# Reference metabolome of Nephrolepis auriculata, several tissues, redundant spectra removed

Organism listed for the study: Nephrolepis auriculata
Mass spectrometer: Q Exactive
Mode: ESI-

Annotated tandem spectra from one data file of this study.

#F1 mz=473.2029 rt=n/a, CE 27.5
strong (>30%): 59.014 [C2H3O2-]
medium (5-30%): 71.014 [C3H3O2-] 429.212
weak (<5%): 101.024 [C4H5O3-]
Which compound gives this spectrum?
Likely formula C22H34O11 ([M-H]-, ion C22H33O11-).

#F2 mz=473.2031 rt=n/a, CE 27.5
strong (>30%): 59.014 [C2H3O2-] 71.014 [C3H3O2-]
medium (5-30%): 73.030 [C3H5O2-] 85.030 [C4H5O2-] 87.045 [C4H7O2-] 101.025 [C4H5O3-] 113.025 [C5H5O3-] 269.176 287.223 413.217 431.227 431.269
weak (<5%): 83.014 [C4H3O2-] 89.024 [C3H5O3-] 101.060 125.024 [C6H5O3-] 429.212
What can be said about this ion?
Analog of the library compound (CC(C=CC1(O)C2(C)COC1(C)CC(OC1OC(CO)C(O)C(O)C1O)C2)=CC(=O)O); mass difference +30.0106, +CH2O. That gives C22H34O11 ([M-H]-). The scaffold is a hypothesis.

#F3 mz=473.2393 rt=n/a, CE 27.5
strong (>30%): 59.014 [C2H3O2-] 473.239 [C23H37O10- (precursor)]
medium (5-30%): 71.014 [C3H3O2-] 73.030 [C3H5O2-] 83.014 [C4H3O2-] 85.030 [C4H5O2-] 87.045 [C4H7O2-] 89.024 [C3H5O3-] 101.025 [C4H5O3-] 113.025 [C5H5O3-] 161.046 [C6H9O5-] 387.239 [C20H35O7-] 431.227
weak (<5%): 413.218 [C21H33O8-]
Identity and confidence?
Likely formula C23H38O10 ([M-H]-, ion C23H37O10-).

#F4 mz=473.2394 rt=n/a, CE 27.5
strong (>30%): 59.014 [C2H3O2-] 473.239 [C23H37O10- (precursor)]
medium (5-30%): 71.014 [C3H3O2-] 73.030 [C3H5O2-] 83.014 [C4H3O2-] 85.030 [C4H5O2-] 87.045 [C4H7O2-] 89.024 [C3H5O3-] 101.024 [C4H5O3-] 113.024 [C5H5O3-] 161.046 [C6H9O5-] 387.240 [C20H35O7-] 413.218 [C21H33O8-] 431.227
weak (<5%): 99.009 [C4H3O3-]
What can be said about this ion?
Composition C23H37O10-; not identified further. Likely class: Prenol lipids.

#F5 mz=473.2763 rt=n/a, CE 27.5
strong (>30%): 59.014 [C2H3O2-] 473.276 [C24H41O9- (precursor)]
medium (5-30%): 71.014 [C3H3O2-] 73.030 [C3H5O2-] 83.014 [C4H3O2-] 85.030 [C4H5O2-] 101.025 [C4H5O3-] 113.025 [C5H5O3-] 161.046 [C6H9O5-] 387.276 [C21H39O6-] 413.254 431.265
weak (<5%): 99.009 [C4H3O3-]
What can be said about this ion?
Likely formula C24H42O9 ([M-H]-, ion C24H41O9-).

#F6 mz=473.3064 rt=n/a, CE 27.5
strong (>30%): 149.097 [C10H13O-] 473.307 [C32H41O3- (precursor)]
medium (5-30%): 121.066 [C8H9O-] 205.160 [C14H21O-] 297.186 311.202 [C21H27O2-] 323.202 [C22H27O2-]
weak (<5%): 150.101
Which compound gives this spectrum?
Likely formula C32H42O3 ([M-H]-, ion C32H41O3-). Likely class: Benzene and substituted derivatives.
Ranked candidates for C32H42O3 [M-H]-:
- CC(C)(C)c1ccc(O)c(Cc2cc(C(C)(C)C)cc(Cc3cc(C(C)(C)C)ccc3O)c2O)c1, p=39%
- CC(C)(C)c1ccc(Cc2cc(C(C)(C)C)cc(Cc3ccc(C(C)(C)C)cc3O)c2O)c(O)c1, p=4%
- not listed, p=57%

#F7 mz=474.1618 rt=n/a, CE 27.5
strong (>30%): 138.056 [C7H8NO2-]
medium (5-30%): 123.033 342.119
weak (<5%): 59.014 [C2H3O2-]
What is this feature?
Likely formula C20H29NO12 ([M-H]-, ion C20H28NO12-).

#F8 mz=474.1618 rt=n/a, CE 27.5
strong (>30%): 138.056 [C7H8NO2-]
medium (5-30%): 59.014 [C2H3O2-] 123.033 342.119
Identity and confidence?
Likely formula C20H29NO12 ([M-H]-, ion C20H28NO12-).
